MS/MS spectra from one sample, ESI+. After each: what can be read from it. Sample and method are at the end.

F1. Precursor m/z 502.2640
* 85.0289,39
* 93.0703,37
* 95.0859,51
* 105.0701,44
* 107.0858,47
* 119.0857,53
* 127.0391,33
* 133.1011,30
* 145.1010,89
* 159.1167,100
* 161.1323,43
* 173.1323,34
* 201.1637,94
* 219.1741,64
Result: Likely formula C24H36O10 ([M+NH4]+, ion C24H40NO10+). Likely class: Prenol lipids. tR 261 s.
Peak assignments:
- 219.1741: C15H23O+
- 201.1637: C15H21+
- 173.1323: C13H17+
- 161.1323: C12H17+
- 159.1167: C12H15+
- 145.1010: C11H13+
- 133.1011: C10H13+
- 127.0391: C6H7O3+
- 119.0857: C9H11+
- 107.0858: C8H11+
- 105.0701: C8H9+
- 95.0859: C7H11+
- 93.0703: C7H9+
- 85.0289: C4H5O2+

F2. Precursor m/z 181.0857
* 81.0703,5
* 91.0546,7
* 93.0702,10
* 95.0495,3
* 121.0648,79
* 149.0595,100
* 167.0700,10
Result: Composition C10H13O3+; not identified further. tR 261 s.
Peak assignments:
- 167.0700: C9H11O3+ (loss of CH2)
- 149.0595: C9H9O2+ (loss of CH4O)
- 121.0648: C8H9O+ (loss of C2H4O2)
- 93.0702: C7H9+ (loss of C3H4O3)
- 91.0546: C7H7+ (loss of C3H6O3)
- 81.0703: C6H9+

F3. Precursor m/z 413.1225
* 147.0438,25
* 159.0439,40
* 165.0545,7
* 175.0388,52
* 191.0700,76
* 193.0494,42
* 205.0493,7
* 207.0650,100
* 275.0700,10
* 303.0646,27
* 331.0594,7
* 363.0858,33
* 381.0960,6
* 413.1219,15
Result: Composition C22H21O8+; not identified further. tR 263 s.
Peak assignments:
- 413.1219: C22H21O8+ precursor
- 363.0858: C21H15O6+ (loss of CH6O2)
- 303.0646: C19H11O4+
- 275.0700: C18H11O3+
- 207.0650: C11H11O4+
- 205.0493: C11H9O4+
- 193.0494: C10H9O4+
- 191.0700: C11H11O3+
- 175.0388: C10H7O3+
- 165.0545: C9H9O3+
- 159.0439: C10H7O2+
- 147.0438: C9H7O2+

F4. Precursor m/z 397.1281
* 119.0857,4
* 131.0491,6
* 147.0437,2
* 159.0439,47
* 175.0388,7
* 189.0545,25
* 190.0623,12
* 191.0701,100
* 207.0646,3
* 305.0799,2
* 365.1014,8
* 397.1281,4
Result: Composition C22H21O7+; not identified further. tR 264 s.
Peak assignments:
- 397.1281: C22H21O7+ precursor
- 365.1014: C21H17O6+ (loss of CH4O)
- 191.0701: C11H11O3+
- 190.0623: C11H10O3+•
- 189.0545: C11H9O3+
- 175.0388: C10H7O3+
- 159.0439: C10H7O2+
- 131.0491: C9H7O+

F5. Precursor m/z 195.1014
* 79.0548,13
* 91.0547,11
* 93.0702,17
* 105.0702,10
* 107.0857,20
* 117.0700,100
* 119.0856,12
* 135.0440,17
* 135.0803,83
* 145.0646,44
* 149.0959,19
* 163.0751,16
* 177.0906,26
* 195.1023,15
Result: Composition C11H15O3+; not identified further. tR 272 s.
Peak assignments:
- 195.1023: C11H15O3+ precursor
- 177.0906: C11H13O2+ (loss of H2O)
- 163.0751: C10H11O2+ (loss of CH4O)
- 149.0959: C10H13O+ (loss of CH2O2)
- 145.0646: C10H9O+ (loss of CH6O2)
- 135.0803: C9H11O+ (loss of C2H4O2)
- 135.0440: C8H7O2+ (loss of C3H8O)
- 119.0856: C9H11+ (loss of C2H4O3)
- 117.0700: C9H9+ (loss of C2H6O3)
- 107.0857: C8H11+ (loss of C3H4O3)
- 105.0702: C8H9+ (loss of C3H6O3)
- 93.0702: C7H9+
- 91.0547: C7H7+
- 79.0548: C6H7+

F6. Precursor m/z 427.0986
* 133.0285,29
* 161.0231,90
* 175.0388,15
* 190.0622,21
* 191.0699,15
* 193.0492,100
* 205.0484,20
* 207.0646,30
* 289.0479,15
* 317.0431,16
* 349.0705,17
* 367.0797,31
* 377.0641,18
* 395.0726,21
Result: Unknown. tR 275 s.

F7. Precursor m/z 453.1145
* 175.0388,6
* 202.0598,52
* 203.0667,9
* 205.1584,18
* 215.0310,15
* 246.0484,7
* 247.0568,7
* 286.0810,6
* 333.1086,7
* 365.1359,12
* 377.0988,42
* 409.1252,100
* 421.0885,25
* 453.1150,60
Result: Likely formula C22H22O9 ([M+Na]+, ion C22H22NaO9+). tR 276 s.
Peak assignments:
- 453.1150: C22H22NaO9+ precursor
- 409.1252: C21H22NaO7+ (loss of CO2)
- 377.0988: C20H18NaO6+ (loss of C2H4O3)
- 365.1359: C20H22NaO5+ (loss of C2O4)
- 215.0310: C10H8NaO4+
- 202.0598: C10H11NaO3+•
- 175.0388: C10H7O3+

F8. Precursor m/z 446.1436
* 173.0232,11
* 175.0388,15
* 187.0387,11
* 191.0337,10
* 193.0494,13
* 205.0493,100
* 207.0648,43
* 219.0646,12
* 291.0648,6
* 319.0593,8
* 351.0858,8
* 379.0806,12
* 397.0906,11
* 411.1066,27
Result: Likely formula C22H20O9 ([M+NH4]+, ion C22H24NO9+). tR 277 s.
Peak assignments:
- 411.1066: C22H19O8+ (loss of H2O + NH3)
- 379.0806: C21H15O7+ (loss of CH9NO2)
- 351.0858: C20H15O6+ (loss of C2H9NO3)
- 219.0646: C12H11O4+
- 207.0648: C11H11O4+
- 205.0493: C11H9O4+
- 193.0494: C10H9O4+
- 191.0337: C10H7O4+
- 187.0387: C11H7O3+
- 175.0388: C10H7O3+

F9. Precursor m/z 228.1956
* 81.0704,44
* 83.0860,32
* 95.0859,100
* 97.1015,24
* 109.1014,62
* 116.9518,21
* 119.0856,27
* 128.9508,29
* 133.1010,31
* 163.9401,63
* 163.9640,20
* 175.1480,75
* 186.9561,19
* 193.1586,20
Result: Composition C13H26NO2+; not identified further. Likely class: Fatty Acyls. tR 278 s.
Peak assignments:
- 193.1586: C13H21O+ (loss of H2O + NH3)
- 175.1480: C13H19+ (loss of 2 H2O + NH3)
- 133.1010: C10H13+ (loss of C3H13NO2)
- 119.0856: C9H11+
- 109.1014: C8H13+
- 97.1015: C7H13+
- 95.0859: C7H11+
- 83.0860: C6H11+
- 81.0704: C6H9+

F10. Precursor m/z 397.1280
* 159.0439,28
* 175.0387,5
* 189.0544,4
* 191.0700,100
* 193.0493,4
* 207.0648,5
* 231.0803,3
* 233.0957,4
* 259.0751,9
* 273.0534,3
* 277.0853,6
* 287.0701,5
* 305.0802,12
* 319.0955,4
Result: Composition C22H21O7+; not identified further. tR 289 s.
Chance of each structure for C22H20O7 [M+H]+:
- Preussomerin YT2, COC1CCC23Oc4cccc5c4C(Oc4ccc(O)c1c42)(O3)C(OC)CC5=O (13%)
- COC(=O)C1=COC2OC3C(=Cc4ccc(C)c(OC)c4)C(=O)OC34C=CC1C24 (3%)
- not listed (84%)
Peak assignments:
- 305.0802: C19H13O4+ (loss of C3H8O3)
- 287.0701: C19H11O3+
- 277.0853: C18H13O3+
- 259.0751: C18H11O2+
- 207.0648: C11H11O4+
- 191.0700: C11H11O3+
- 175.0387: C10H7O3+
- 159.0439: C10H7O2+

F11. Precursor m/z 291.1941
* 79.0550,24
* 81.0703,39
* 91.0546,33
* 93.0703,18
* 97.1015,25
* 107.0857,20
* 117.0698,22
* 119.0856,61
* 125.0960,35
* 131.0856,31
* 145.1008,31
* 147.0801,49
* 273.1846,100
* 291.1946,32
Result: Composition C18H27O3+; not identified further. tR 290 s.
Peak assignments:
- 291.1946: C18H27O3+ precursor
- 273.1846: C18H25O2+ (loss of H2O)
- 147.0801: C10H11O+
- 145.1008: C11H13+
- 131.0856: C10H11+
- 125.0960: C8H13O+
- 119.0856: C9H11+
- 117.0698: C9H9+
- 107.0857: C8H11+
- 97.1015: C7H13+
- 93.0703: C7H9+
- 91.0546: C7H7+
- 81.0703: C6H9+
- 79.0550: C6H7+

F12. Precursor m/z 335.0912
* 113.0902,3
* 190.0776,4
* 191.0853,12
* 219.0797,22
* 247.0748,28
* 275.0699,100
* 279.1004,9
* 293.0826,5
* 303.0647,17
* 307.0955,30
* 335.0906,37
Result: Composition C20H15O5+; not identified further. tR 295 s.
Peak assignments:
- 335.0906: C20H15O5+ precursor
- 303.0647: C19H11O4+ (loss of CH4O)
- 275.0699: C18H11O3+ (loss of C2H4O2)
- 247.0748: C17H11O2+ (loss of C3H4O3)
- 219.0797: C16H11O+
- 191.0853: C15H11+

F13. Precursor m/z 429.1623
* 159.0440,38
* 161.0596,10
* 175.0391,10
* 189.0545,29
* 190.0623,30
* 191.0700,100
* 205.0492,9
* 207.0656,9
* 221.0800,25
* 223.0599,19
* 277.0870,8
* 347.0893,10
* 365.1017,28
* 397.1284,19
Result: Unassigned. tR 296 s.

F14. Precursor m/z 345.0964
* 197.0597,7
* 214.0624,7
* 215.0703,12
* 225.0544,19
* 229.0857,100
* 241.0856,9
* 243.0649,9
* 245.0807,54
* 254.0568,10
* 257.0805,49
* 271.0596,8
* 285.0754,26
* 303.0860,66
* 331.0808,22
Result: Likely formula C18H16O7 ([M+H]+, ion C18H17O7+). tR 296 s.
Chance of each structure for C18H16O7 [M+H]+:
- Trypacidin, COC(=O)C1=CC(=O)C=C(OC)C12Oc1cc(C)cc(OC)c1C2=O (10%)
- COC(=O)C12Oc3cc(C)cc(O)c3C(=O)C1=CC=CC2OC(C)=O (5%)
- COC(=O)c1c(O)cc2c(c1C)Oc1cc(OC)cc(C)c1C(=O)O2 (in silico) (3%)
- not listed (82%)
Peak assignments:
- 331.0808: C17H15O7+ (loss of CH2)
- 303.0860: C16H15O6+ (loss of C2H2O)
- 285.0754: C16H13O5+ (loss of C2H4O2)
- 271.0596: C15H11O5+ (loss of C3H6O2)
- 257.0805: C15H13O4+ (loss of C3H4O3)
- 245.0807: C14H13O4+
- 243.0649: C14H11O4+
- 241.0856: C15H13O3+
- 229.0857: C14H13O3+
- 225.0544: C14H9O3+
- 215.0703: C13H11O3+
- 197.0597: C13H9O2+

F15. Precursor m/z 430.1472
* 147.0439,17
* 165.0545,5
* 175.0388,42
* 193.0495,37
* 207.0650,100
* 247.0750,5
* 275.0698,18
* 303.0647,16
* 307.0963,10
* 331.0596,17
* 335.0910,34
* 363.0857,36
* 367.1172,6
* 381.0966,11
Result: Composition C22H24NO8+; not identified further. tR 297 s.
Peak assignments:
- 381.0966: C21H17O7+ (loss of CH7NO)
- 367.1172: C21H19O6+ (loss of CH5NO2)
- 363.0857: C21H15O6+ (loss of CH9NO2)
- 335.0910: C20H15O5+ (loss of C2H9NO3)
- 331.0596: C20H11O5+ (loss of C2H13NO3)
- 307.0963: C19H15O4+
- 303.0647: C19H11O4+
- 247.0750: C17H11O2+
- 207.0650: C11H11O4+
- 193.0495: C10H9O4+
- 175.0388: C10H7O3+
- 165.0545: C9H9O3+
- 147.0439: C9H7O2+

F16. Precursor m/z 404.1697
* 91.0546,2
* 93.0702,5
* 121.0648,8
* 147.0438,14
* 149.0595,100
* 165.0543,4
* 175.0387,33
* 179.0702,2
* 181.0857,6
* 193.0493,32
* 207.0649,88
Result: Composition C21H26NO7+; not identified further. tR 300 s.
Peak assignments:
- 207.0649: C11H11O4+
- 193.0493: C10H9O4+
- 181.0857: C10H13O3+
- 175.0387: C10H7O3+
- 149.0595: C9H9O2+
- 147.0438: C9H7O2+
- 121.0648: C8H9O+
- 93.0702: C7H9+

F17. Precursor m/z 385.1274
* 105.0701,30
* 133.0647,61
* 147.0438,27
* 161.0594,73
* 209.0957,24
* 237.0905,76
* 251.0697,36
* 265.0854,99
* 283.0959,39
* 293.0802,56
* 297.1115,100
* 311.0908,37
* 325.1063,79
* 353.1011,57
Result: Composition C21H21O7+; not identified further. tR 301 s.
Peak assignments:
- 311.0908: C18H15O5+ (loss of C3H6O2)
- 297.1115: C18H17O4+ (loss of C3H4O3)
- 293.0802: C18H13O4+ (loss of C3H8O3)
- 283.0959: C17H15O4+
- 265.0854: C17H13O3+
- 251.0697: C16H11O3+
- 237.0905: C16H13O2+
- 209.0957: C15H13O+
- 161.0594: C10H9O2+
- 147.0438: C9H7O2+
- 133.0647: C9H9O+
- 105.0701: C8H9+

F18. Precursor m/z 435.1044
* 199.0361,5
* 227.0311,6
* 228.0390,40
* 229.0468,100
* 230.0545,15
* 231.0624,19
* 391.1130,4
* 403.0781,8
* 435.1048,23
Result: Composition C22H20NaO8+; not identified further. tR 302 s.
Peak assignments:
- 435.1048: C22H20NaO8+ precursor
- 403.0781: C21H16NaO7+ (loss of CH4O)
- 231.0624: C11H12NaO4+
- 230.0545: C11H11NaO4+•
- 229.0468: C11H10NaO4+
- 228.0390: C11H9NaO4+•
- 227.0311: C11H8NaO4+
- 199.0361: C10H8NaO3+

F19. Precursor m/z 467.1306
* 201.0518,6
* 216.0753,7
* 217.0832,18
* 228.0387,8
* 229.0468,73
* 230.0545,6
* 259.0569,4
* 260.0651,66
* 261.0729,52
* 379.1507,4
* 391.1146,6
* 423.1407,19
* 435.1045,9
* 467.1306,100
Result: Likely formula C23H24O9 ([M+Na]+, ion C23H24NaO9+). tR 303 s.
Peak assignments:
- 467.1306: C23H24NaO9+ precursor
- 435.1045: C22H20NaO8+ (loss of CH4O)
- 423.1407: C22H24NaO7+ (loss of CO2)
- 391.1146: C21H20NaO6+ (loss of C2H4O3)
- 261.0729: C12H14NaO5+
- 260.0651: C12H13NaO5+•
- 259.0569: C12H12NaO5+
- 229.0468: C11H10NaO4+
- 228.0387: C11H9NaO4+•
- 217.0832: C11H14NaO3+
- 201.0518: C10H10NaO3+

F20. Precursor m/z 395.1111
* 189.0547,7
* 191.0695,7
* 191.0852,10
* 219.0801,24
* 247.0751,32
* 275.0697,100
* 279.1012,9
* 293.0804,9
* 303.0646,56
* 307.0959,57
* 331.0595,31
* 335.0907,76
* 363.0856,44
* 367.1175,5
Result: Composition C22H19O7+; not identified further. tR 306 s.
Peak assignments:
- 367.1175: C21H19O6+ (loss of CO)
- 363.0856: C21H15O6+ (loss of CH4O)
- 335.0907: C20H15O5+ (loss of C2H4O2)
- 331.0595: C20H11O5+ (loss of C2H8O2)
- 307.0959: C19H15O4+ (loss of C3H4O3)
- 303.0646: C19H11O4+ (loss of C3H8O3)
- 293.0804: C18H13O4+
- 279.1012: C18H15O3+
- 275.0697: C18H11O3+
- 247.0751: C17H11O2+
- 219.0801: C16H11O+
- 191.0852: C15H11+
- 191.0695: C11H11O3+
- 189.0547: C11H9O3+

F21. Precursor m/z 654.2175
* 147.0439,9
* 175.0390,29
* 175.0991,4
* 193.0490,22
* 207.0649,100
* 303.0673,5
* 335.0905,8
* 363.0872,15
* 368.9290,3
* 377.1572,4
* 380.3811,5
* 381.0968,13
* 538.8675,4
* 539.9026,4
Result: Likely formula C33H32O13 ([M+NH4]+, ion C33H36NO13+). tR 312 s.
Peak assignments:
- 381.0968: C21H17O7+
- 363.0872: C21H15O6+
- 207.0649: C11H11O4+
- 193.0490: C10H9O4+
- 175.0390: C10H7O3+
- 147.0439: C9H7O2+

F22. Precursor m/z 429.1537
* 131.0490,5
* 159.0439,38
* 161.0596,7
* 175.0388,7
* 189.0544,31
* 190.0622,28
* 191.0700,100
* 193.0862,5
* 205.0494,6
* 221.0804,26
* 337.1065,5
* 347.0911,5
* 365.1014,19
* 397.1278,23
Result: Likely formula C23H24O8 ([M+H]+, ion C23H25O8+). tR 320 s.
Chance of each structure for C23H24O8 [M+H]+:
- COC(=O)C=Cc1ccc(OCOc2ccc(C=CC(=O)OC)cc2OC)c(OC)c1 (18%)
- COC(=O)C=Cc1cc(OC)c2c(c1)C(C(=O)OC)C(c1ccc(OC)c(OC)c1)O2 (7%)
- not listed (75%)
Peak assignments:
- 397.1278: C22H21O7+ (loss of CH4O)
- 365.1014: C21H17O6+ (loss of C2H8O2)
- 347.0911: C21H15O5+ (loss of C2H10O3)
- 337.1065: C20H17O5+ (loss of C3H8O3)
- 221.0804: C12H13O4+
- 205.0494: C11H9O4+
- 193.0862: C11H13O3+
- 191.0700: C11H11O3+
- 190.0622: C11H10O3+•
- 189.0544: C11H9O3+
- 175.0388: C10H7O3+
- 161.0596: C10H9O2+
- 159.0439: C10H7O2+
- 131.0490: C9H7O+

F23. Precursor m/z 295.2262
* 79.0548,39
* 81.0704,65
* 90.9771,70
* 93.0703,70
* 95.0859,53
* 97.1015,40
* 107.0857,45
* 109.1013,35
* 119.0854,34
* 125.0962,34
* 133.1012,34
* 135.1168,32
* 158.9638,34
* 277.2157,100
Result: Composition C18H31O3+; not identified further. tR 322 s.
Peak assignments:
- 277.2157: C18H29O2+ (loss of H2O)
- 135.1168: C10H15+
- 133.1012: C10H13+
- 125.0962: C8H13O+
- 119.0854: C9H11+
- 109.1013: C8H13+
- 107.0857: C8H11+
- 97.1015: C7H13+
- 95.0859: C7H11+
- 93.0703: C7H9+
- 81.0704: C6H9+
- 79.0548: C6H7+

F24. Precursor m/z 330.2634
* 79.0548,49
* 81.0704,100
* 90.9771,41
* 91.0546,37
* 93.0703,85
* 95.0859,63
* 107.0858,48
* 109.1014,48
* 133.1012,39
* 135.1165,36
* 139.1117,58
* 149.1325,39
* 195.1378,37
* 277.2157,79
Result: Likely formula C18H32O4 ([M+NH4]+, ion C18H36NO4+). tR 323 s.
Peak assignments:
- 277.2157: C18H29O2+ (loss of 2 H2O + NH3)
- 149.1325: C11H17+
- 139.1117: C9H15O+
- 135.1165: C10H15+
- 133.1012: C10H13+
- 109.1014: C8H13+
- 107.0858: C8H11+
- 95.0859: C7H11+
- 93.0703: C7H9+
- 91.0546: C7H7+
- 81.0704: C6H9+
- 79.0548: C6H7+

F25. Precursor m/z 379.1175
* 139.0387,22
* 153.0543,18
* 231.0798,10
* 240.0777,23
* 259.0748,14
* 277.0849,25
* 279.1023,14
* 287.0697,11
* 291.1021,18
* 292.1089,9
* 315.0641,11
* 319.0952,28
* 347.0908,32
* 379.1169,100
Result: Composition C22H19O6+; not identified further. tR 326 s.
Peak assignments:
- 379.1169: C22H19O6+ precursor
- 347.0908: C21H15O5+ (loss of CH4O)
- 292.1089: C19H16O3+•
- 291.1021: C19H15O3+ (loss of C3H4O3)
- 287.0697: C19H11O3+ (loss of C3H8O3)
- 279.1023: C18H15O3+
- 259.0748: C18H11O2+
- 240.0777: C15H12O3+•
- 231.0798: C17H11O+
- 153.0543: C8H9O3+
- 139.0387: C7H7O3+

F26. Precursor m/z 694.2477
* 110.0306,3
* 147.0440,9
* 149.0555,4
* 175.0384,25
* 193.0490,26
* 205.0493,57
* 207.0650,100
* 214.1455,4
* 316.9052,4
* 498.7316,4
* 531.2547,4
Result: Not annotated. tR 329 s.

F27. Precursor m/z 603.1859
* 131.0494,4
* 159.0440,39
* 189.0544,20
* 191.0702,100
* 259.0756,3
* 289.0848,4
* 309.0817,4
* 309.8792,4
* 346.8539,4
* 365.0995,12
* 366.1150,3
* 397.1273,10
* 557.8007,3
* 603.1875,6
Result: Not annotated. tR 330 s.

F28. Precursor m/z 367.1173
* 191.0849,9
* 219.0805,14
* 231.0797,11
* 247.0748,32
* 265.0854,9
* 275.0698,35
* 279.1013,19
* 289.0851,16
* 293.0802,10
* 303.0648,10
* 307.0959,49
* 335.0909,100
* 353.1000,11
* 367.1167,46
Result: Composition C21H19O6+; not identified further. tR 331 s.
Peak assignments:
- 367.1167: C21H19O6+ precursor
- 335.0909: C20H15O5+ (loss of CH4O)
- 307.0959: C19H15O4+ (loss of C2H4O2)
- 303.0648: C19H11O4+ (loss of C2H8O2)
- 293.0802: C18H13O4+ (loss of C3H6O2)
- 279.1013: C18H15O3+ (loss of C3H4O3)
- 275.0698: C18H11O3+ (loss of C3H8O3)
- 265.0854: C17H13O3+
- 247.0748: C17H11O2+
- 231.0797: C17H11O+
- 219.0805: C16H11O+
- 191.0849: C15H11+

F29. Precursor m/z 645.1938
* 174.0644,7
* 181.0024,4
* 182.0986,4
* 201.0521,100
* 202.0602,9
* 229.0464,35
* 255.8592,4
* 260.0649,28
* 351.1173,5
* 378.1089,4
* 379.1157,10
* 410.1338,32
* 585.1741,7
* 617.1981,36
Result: Unknown. tR 332 s.

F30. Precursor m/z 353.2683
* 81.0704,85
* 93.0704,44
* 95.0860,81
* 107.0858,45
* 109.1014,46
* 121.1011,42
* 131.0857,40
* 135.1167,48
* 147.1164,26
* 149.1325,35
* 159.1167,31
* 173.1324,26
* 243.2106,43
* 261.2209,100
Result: Lipid MG 18:3 (C21H36O4, [M+H]+); chains and positions are not fixed. tR 334 s.
Peak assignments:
- 261.2209: C18H29O+ (loss of C3H8O3)
- 243.2106: C18H27+
- 173.1324: C13H17+
- 159.1167: C12H15+
- 149.1325: C11H17+
- 147.1164: C11H15+
- 135.1167: C10H15+
- 131.0857: C10H11+
- 121.1011: C9H13+
- 109.1014: C8H13+
- 107.0858: C8H11+
- 95.0860: C7H11+
- 93.0704: C7H9+
- 81.0704: C6H9+

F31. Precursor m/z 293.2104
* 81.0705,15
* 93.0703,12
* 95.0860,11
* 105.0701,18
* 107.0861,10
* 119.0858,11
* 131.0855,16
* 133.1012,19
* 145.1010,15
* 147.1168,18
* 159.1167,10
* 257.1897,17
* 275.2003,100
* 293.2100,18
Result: Likely formula C18H28O3 ([M+H]+, ion C18H29O3+). tR 336 s.
Chance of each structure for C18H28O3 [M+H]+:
- 10-OPDA, CCC=CCC1C=CC(=O)C1CCCCCCCC(=O)O (8%)
- 8-[3-oxo-2-[(E)-pent-2-enyl]cyclopenten-1-yl]octanoic acid, CCC=CCC1=C(CCCCCCCC(=O)O)CCC1=O (8%)
- not listed (84%)
Peak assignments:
- 293.2100: C18H29O3+ precursor
- 275.2003: C18H27O2+ (loss of H2O)
- 257.1897: C18H25O+ (loss of 2 H2O)
- 159.1167: C12H15+
- 147.1168: C11H15+
- 145.1010: C11H13+
- 133.1012: C10H13+
- 131.0855: C10H11+
- 119.0858: C9H11+
- 107.0861: C8H11+
- 105.0701: C8H9+
- 95.0860: C7H11+
- 93.0703: C7H9+
- 81.0705: C6H9+

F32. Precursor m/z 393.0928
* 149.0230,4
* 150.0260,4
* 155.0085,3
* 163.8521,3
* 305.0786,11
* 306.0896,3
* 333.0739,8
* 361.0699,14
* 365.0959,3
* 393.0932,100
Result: Not annotated. tR 339 s.

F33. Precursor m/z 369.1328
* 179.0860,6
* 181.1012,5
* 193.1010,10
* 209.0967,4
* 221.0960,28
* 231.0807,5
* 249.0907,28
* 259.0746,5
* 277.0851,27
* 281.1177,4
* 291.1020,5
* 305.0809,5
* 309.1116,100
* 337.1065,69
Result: Likely formula C21H20O6 ([M+H]+, ion C21H21O6+). tR 343 s.
Peak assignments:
- 337.1065: C20H17O5+ (loss of CH4O)
- 309.1116: C19H17O4+ (loss of C2H4O2)
- 305.0809: C19H13O4+ (loss of C2H8O2)
- 291.1020: C19H15O3+ (loss of C2H6O3)
- 259.0746: C18H11O2+
- 249.0907: C17H13O2+
- 231.0807: C17H11O+
- 221.0960: C16H13O+
- 193.1010: C15H13+
- 181.1012: C14H13+
- 179.0860: C14H11+

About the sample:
Species: Stachytarpheta cayennensis
Instrument: Q Exactive
Sample: material: plant; method: C18 reverse phase, positive mode, Q Exactive; latitude and longitude as deposited: 21.62 N, 158.01 W; extract: methanol-water (4:1)
Dataset: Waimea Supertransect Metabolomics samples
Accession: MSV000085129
